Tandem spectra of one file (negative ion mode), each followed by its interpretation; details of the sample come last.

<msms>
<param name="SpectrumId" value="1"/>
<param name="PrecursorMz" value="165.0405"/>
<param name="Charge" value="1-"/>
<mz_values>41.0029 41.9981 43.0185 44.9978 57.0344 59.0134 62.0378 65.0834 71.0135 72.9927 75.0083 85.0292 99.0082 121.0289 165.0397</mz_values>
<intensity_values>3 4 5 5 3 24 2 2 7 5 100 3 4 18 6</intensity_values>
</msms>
The ion is C5H9O6-. Likely class: Organooxygen compounds. (p = 1.00). Observed at 8.8 min. Collision energy 35.
Fragment ions: 43.0185 C2H3O- (C3H6O5 lost); 44.9978 CHO2- (C4H8O4 lost); 59.0134 C2H3O2- (C3H6O4 lost); 71.0135 C3H3O2- (C2H6O4 lost); 72.9927 C2HO3- (C3H8O3 lost); 75.0083 C2H3O3- (C3H6O3 lost); 165.0397 precursor

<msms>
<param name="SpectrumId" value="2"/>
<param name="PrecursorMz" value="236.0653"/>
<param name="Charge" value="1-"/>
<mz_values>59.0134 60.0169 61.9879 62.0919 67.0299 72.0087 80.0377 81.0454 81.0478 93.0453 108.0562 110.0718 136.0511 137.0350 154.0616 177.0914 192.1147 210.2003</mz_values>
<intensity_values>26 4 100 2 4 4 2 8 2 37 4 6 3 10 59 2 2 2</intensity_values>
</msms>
The ion is C8H11N3NaO4-. Likely class: Carboxylic acids and derivatives. Another ion of the same compound would help confirm this. (p = 0.96). Observed at 8.9 min. Collision energy 35.
Fragment ions: 59.0134 C2H3O2- (C6H8N3NaO2 lost); 72.0087 C2H2NO2- (C6H9N2NaO2 lost); 81.0454 C4H5N2- (C4H6NNaO4 lost); 93.0453 C5H5N2- (C3H6NNaO4 lost); 108.0562 C5H6N3- (C3H5NaO4 lost); 110.0718 C5H8N3- (C3H3NaO4 lost); 137.0350 C6H5N2O2- (C2H6NNaO2 lost); 154.0616 C6H8N3O2- (C2H3NaO2 lost)

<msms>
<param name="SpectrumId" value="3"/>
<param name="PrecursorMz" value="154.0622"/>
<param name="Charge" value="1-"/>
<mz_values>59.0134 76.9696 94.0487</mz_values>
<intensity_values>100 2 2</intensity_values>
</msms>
The ion is C6H8N3O2-. (p = 1.00). Observed at 8.9 min. Collision energy 35.
Fragment ions: 59.0134 C2H3O2- (C4H5N3 lost)

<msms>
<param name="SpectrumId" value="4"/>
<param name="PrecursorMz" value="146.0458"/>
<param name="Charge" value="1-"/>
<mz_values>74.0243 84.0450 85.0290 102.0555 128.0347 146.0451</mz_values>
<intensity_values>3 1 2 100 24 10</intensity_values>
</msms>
The ion is C5H8NO4-. Likely class: Carboxylic acids and derivatives. (p = 1.00). Observed at 8.9 min. Collision energy 35.
Fragment ions: 102.0555 C4H8NO2- (CO2 lost); 128.0347 C5H6NO3- (H2O lost); 146.0451 precursor

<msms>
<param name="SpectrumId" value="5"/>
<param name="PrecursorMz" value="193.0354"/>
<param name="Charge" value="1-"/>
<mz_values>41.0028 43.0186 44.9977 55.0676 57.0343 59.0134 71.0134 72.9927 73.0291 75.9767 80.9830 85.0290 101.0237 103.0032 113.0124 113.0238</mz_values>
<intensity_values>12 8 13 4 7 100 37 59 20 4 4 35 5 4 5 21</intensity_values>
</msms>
The ion is C6H9O7-. Likely class: Organooxygen compounds. (p = 1.00). Observed at 8.9 min. Collision energy 35.
Fragment ions: 41.0028 C2HO- (C4H8O6 lost); 43.0186 C2H3O- (C4H6O6 lost); 44.9977 CHO2- (C5H8O5 lost); 57.0343 C3H5O- (C3H4O6 lost); 59.0134 C2H3O2- (C4H6O5 lost); 71.0134 C3H3O2- (C3H6O5 lost); 72.9927 C2HO3- (C4H8O4 lost); 73.0291 C3H5O2- (C3H4O5 lost); 80.9830 HO5- (C6H8O2 lost); 85.0290 C4H5O2- (C2H4O5 lost); 101.0237 C4H5O3- (C2H4O4 lost); 103.0032 C3H3O4- (C3H6O3 lost); 113.0238 C5H5O3- (CH4O4 lost)

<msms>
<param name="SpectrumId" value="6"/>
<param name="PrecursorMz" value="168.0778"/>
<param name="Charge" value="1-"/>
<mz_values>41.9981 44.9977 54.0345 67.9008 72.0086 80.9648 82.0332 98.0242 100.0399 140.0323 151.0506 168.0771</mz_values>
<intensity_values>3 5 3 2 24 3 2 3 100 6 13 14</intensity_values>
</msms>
Ion C7H10N3O2-, likely [M-H]- of C7H11N3O2; structure open. Likely class: Carboxylic acids and derivatives. (p = 0.99). Observed at 8.9 min. Collision energy 35.
Fragment ions: 44.9977 CHO2- (C6H9N3 lost); 72.0086 C2H2NO2- (C5H8N2 lost); 100.0399 C4H6NO2- (C3H4N2 lost); 151.0506 C7H7N2O2- (NH3 lost); 168.0771 precursor
Possible structures for C7H11N3O2 [M-H]- (probability): 2-amino-4-imidazol-1-ylbutanoic acid, NC(CCn1ccnc1)C(=O)O 15%; 2-amino-4-pyrazol-1-ylbutanoic acid, NC(CCn1cccn1)C(=O)O 3%; not listed 82%

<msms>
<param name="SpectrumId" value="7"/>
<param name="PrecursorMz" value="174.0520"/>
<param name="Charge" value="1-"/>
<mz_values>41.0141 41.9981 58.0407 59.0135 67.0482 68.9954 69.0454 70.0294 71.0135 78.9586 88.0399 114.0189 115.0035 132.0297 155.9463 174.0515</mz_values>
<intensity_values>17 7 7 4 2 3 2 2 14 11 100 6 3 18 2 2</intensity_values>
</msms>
Ion C5H8N3O4-, likely [M-H]- of C5H9N3O4; structure open. Likely class: Carboxylic acids and derivatives. (p = 1.00). Observed at 9.0 min. Collision energy 35.
Fragment ions: 41.9981 CNO- (C4H8N2O3 lost); 59.0135 C2H3O2- (C3H5N3O2 lost); 71.0135 C3H3O2- (C2H5N3O2 lost); 88.0399 C3H6NO2- (C2H2N2O2 lost); 114.0189 C4H4NO3- (CH4N2O lost); 132.0297 C4H6NO4- (CH2N2 lost); 174.0515 precursor
Possible structures for C5H9N3O4 [M-H]- (probability): Guanidinosuccinate, N=C(N)NC(CC(=O)O)C(=O)O 25%; not listed 75%

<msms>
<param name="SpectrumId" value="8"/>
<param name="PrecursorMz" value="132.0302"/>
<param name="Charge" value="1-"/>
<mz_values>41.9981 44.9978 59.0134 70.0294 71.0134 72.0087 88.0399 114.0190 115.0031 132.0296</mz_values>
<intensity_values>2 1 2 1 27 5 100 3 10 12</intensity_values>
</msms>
The ion is C4H6NO4-. Likely class: Carboxylic acids and derivatives. (p = 1.00). Observed at 9.0 min. Collision energy 35.
Fragment ions: 71.0134 C3H3O2- (CH3NO2 lost); 72.0087 C2H2NO2- (C2H4O2 lost); 88.0399 C3H6NO2- (CO2 lost); 115.0031 C4H3O4- (NH3 lost); 132.0296 precursor

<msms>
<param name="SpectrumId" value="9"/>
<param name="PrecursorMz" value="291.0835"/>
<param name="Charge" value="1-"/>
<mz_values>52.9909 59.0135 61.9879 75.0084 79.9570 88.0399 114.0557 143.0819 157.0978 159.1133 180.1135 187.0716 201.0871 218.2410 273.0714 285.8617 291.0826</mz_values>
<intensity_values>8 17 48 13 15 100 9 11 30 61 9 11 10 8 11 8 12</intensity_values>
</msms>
Formula C10H16N2O8, ion [M-H]-. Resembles EDTA (O=C(O)CN(CCN(CC(=O)O)CC(=O)O)CC(=O)O) but not peak for peak; possibly an isomer. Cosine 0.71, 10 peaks. Observed at 9.1 min. Collision energy 35.
Fragment ions: 59.0135 C2H3O2-; 75.0084 C2H3O3-; 88.0399 C3H6NO2-; 114.0557 C5H8NO2- (C5H7NO6 lost); 143.0819 C6H11N2O2- (C4H4O6 lost); 157.0978 C7H13N2O2- (C3H2O6 lost); 159.1133 C7H15N2O2- (C3O6 lost); 187.0716 C7H11N2O4- (C3H4O4 lost); 201.0871 C8H13N2O4- (C2H2O4 lost); 273.0714 C10H13N2O7- (H2O lost); 291.0826 precursor

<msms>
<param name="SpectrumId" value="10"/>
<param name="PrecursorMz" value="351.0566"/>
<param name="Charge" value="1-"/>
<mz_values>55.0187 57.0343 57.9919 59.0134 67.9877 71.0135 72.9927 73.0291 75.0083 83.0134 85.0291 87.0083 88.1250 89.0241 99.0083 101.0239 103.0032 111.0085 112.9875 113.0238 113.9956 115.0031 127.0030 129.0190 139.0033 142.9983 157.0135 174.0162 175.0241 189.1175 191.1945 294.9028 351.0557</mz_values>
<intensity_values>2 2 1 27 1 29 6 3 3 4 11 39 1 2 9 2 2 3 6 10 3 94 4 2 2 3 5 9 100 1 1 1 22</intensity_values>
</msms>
The ion is C12H15O12-. Likely class: Dihydrofurans. (p = 1.00). Observed at 9.1 min. Collision energy 35.
Fragment ions: 59.0134 C2H3O2-; 71.0135 C3H3O2-; 72.9927 C2HO3-; 85.0291 C4H5O2-; 87.0083 C3H3O3-; 99.0083 C4H3O3-; 112.9875 C4HO4-; 113.0238 C5H5O3-; 115.0031 C4H3O4-; 127.0030 C5H3O4-; 157.0135 C6H5O5- (C6H10O7 lost); 175.0241 C6H7O6- (C6H8O6 lost); 351.0557 precursor

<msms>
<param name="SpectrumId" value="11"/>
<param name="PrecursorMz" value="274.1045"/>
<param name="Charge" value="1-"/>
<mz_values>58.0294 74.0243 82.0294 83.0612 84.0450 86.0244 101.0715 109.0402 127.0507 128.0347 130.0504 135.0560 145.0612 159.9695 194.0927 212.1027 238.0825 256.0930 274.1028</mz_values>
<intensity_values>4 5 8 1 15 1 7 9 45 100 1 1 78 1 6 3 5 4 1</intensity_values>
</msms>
The ion is C10H16N3O6-. (p = 1.00). Observed at 9.2 min. Collision energy 35.
Fragment ions: 74.0243 C2H4NO2-; 82.0294 C4H4NO- (C6H12N2O5 lost); 84.0450 C4H6NO- (C6H10N2O5 lost); 101.0715 C4H9N2O- (C6H7NO5 lost); 109.0402 C5H5N2O- (C5H11NO5 lost); 127.0507 C5H7N2O2- (C5H9NO4 lost); 128.0347 C5H6NO3- (C5H10N2O3 lost); 145.0612 C5H9N2O3- (C5H7NO3 lost); 194.0927 C9H12N3O2- (CH4O4 lost); 238.0825 C10H12N3O4- (2 H2O lost); 274.1028 precursor

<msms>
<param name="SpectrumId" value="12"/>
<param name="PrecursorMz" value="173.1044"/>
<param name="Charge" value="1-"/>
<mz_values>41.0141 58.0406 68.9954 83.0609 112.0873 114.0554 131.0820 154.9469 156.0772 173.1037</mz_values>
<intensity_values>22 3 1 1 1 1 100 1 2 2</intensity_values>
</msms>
The ion is C6H13N4O2-. Likely class: Carboxylic acids and derivatives. (p = 1.00). Observed at 9.3 min. Collision energy 35.
Fragment ions: 131.0820 C5H11N2O2- (CH2N2 lost); 173.1037 precursor

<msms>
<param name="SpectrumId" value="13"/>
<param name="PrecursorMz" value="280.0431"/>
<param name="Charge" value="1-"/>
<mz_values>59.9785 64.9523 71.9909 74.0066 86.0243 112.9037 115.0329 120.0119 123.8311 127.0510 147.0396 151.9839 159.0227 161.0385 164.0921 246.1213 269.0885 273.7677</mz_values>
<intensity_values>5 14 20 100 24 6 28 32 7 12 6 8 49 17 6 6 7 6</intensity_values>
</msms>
The ion is C8H14N3O4S2-. Likely class: Carboxylic acids and derivatives. (p = 1.00). Observed at 9.3 min. Collision energy 35.
Fragment ions: 64.9523 HS2-; 71.9909 C2H2NS-; 74.0066 C2H4NS-; 86.0243 C3H4NO2- (C5H10N2O2S2 lost); 115.0329 C4H7N2S- (C4H7NO4S lost); 120.0119 C3H6NO2S- (C5H8N2O2S lost); 127.0510 C5H7N2O2- (C3H7NO2S2 lost); 147.0396 C4H7N2O4- (C4H7NS2 lost); 151.9839 C3H6NO2S2- (C5H8N2O2 lost); 159.0227 C5H7N2O2S- (C3H7NO2S lost); 161.0385 C5H9N2O2S- (C3H5NO2S lost)

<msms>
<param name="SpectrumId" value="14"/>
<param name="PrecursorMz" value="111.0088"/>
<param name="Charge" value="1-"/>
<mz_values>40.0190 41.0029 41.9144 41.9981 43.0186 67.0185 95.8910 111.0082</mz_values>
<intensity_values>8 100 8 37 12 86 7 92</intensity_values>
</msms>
The ion is C5H3O3-. May be an in-source fragment. (p = 1.00). Observed at 9.3 min. Collision energy 35.
Fragment ions: 41.0029 C2HO- (C3H2O2 lost); 67.0185 C4H3O- (CO2 lost); 111.0082 precursor

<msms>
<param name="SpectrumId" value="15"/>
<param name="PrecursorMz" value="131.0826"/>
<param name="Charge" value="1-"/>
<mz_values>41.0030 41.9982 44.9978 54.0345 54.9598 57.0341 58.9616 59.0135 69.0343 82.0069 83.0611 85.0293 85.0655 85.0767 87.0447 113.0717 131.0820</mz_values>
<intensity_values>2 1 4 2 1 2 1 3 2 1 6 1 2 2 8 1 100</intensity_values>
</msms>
The ion is C5H11N2O2-. (p = 1.00). Observed at 9.3 min. Collision energy 35.
Fragment ions: 41.0030 C2HO- (C3H10N2O lost); 41.9982 CNO- (C4H11NO lost); 44.9978 CHO2- (C4H10N2 lost); 54.0345 C3H4N- (C2H7NO2 lost); 57.0341 C3H5O- (C2H6N2O lost); 59.0135 C2H3O2- (C3H8N2 lost); 69.0343 C4H5O- (CH6N2O lost); 83.0611 C4H7N2- (CH4O2 lost); 85.0293 C4H5O2- (CH6N2 lost); 85.0767 C4H9N2- (CH2O2 lost); 87.0447 C4H7O2- (CH4N2 lost); 113.0717 C5H9N2O- (H2O lost); 131.0820 precursor

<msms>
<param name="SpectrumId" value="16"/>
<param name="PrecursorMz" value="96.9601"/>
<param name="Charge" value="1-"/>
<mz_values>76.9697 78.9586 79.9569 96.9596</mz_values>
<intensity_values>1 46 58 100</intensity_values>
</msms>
The ion is HO4S-. May be an in-source fragment. (p = 0.95). Observed at 9.4 min. Collision energy 35.

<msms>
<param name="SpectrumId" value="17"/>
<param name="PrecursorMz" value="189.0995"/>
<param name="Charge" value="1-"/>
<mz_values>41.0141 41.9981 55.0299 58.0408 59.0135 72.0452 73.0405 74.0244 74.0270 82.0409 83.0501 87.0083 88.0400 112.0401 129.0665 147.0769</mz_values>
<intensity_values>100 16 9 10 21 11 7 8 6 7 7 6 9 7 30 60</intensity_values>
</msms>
Best ion formula, uncertain: C6H13N4O3-. Likely class: Carboxylic acids and derivatives. (p = 0.87). Observed at 9.4 min. Collision energy 35.
Fragment ions: 41.9981 CNO- (C5H13N3O2 lost); 55.0299 C2H3N2- (C4H10N2O3 lost); 59.0135 C2H3O2- (C4H10N4O lost); 72.0452 C3H6NO- (C3H7N3O2 lost); 73.0405 C2H5N2O- (C4H8N2O2 lost); 74.0244 C2H4NO2- (C4H9N3O lost); 82.0409 C3H4N3- (C3H9NO3 lost); 87.0083 C3H3O3- (C3H10N4 lost); 88.0400 C3H6NO2- (C3H7N3O lost); 112.0401 C5H6NO2- (CH7N3O lost); 129.0665 C5H9N2O2- (CH4N2O lost); 147.0769 C5H11N2O3- (CH2N2 lost)

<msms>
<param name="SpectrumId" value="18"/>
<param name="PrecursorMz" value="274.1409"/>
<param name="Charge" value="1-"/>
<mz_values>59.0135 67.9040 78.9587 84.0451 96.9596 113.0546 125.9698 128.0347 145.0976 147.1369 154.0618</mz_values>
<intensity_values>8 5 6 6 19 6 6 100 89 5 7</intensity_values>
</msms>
The ion is C11H20N3O5-. Likely class: Carboxylic acids and derivatives. (p = 1.00). Observed at 9.4 min. Collision energy 35.
Fragment ions: 59.0135 C2H3O2-; 84.0451 C4H6NO- (C7H14N2O4 lost); 128.0347 C5H6NO3- (C6H14N2O2 lost); 145.0976 C6H13N2O2- (C5H7NO3 lost); 154.0618 C6H8N3O2- (C5H12O3 lost)

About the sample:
Organism: Homo sapiens
Mass spectrometer: Thermo Orbitrap Fusion Lumos Tribrid
Preparation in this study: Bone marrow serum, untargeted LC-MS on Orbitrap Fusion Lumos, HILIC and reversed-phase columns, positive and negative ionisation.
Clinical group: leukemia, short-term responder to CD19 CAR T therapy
Treatment: CD19 CAR T cell therapy
Method: HILIC negative
Time: day 28 after CAR T infusion
Material: bone marrow serum
Dataset: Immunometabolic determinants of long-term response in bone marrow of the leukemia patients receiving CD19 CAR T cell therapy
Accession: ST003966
